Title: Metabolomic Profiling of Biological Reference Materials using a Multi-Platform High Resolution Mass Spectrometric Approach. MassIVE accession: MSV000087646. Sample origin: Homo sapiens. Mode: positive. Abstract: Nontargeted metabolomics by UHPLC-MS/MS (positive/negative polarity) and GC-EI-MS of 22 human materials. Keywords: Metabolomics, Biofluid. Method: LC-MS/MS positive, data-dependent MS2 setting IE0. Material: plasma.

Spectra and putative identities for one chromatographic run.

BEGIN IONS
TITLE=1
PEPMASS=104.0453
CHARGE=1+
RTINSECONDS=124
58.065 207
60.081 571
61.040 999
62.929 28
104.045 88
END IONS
The ion is C2H6N3O2+. Estimated probability 1.00.

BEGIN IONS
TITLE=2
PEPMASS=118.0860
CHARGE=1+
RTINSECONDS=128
55.055 224 C4H7+
55.935 10
56.050 199 C3H6N+
57.034 7
57.935 8
58.065 57 C3H8N+
58.943 8
59.049 50 C3H7O+
59.073 62
71.929 6
72.081 53 C4H10N+
72.937 29
75.945 5
76.933 7
82.029 23
82.065 18 C5H8N+
83.049 86 C5H7O+
90.010 133
90.947 19
100.039 12
100.076 150 C5H10NO+
100.112 9
101.060 504 C5H9O2+
108.958 5
114.956 8
118.086 999 precursor
END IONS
Formula C5H11NO2, ion [M+H]+. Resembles 5-aminopentanoate (NCCCCC(=O)O) but not peak for peak; possibly an isomer. Alternative with the same formula: 3-Amino-2,2-dimethylpropanoic acid (CC(C)(CN)C(=O)O). Compound class: Carboxylic acids and derivatives.

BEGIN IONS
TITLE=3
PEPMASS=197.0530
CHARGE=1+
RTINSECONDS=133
84.960 33
101.987 6
102.970 8
119.997 8
123.053 42 C4H8N2NaO+
150.959 7
151.048 123 C5H8N2NaO2+
152.032 100 C5H7NNaO3+
168.968 16
169.058 98 C5H10N2NaO3+
180.027 215 C6H7NNaO4+
197.053 999 precursor
END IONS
C6H10N2NaO4+; most likely C6H10N2O4 as [M+Na]+. No structure assigned. Likely class: Carboxylic acids and derivatives. Estimated probability 0.99.
Structure candidates for C6H10N2O4 [M+Na]+, most likely first: 0.20 5-amino-2-formamido-5-oxopentanoic acid, NC(=O)CCC(NC=O)C(=O)O (in silico); 0.04 4,4-diformamidobutanoic acid, O=CNC(CCC(=O)O)NC=O; 0.76 none of these
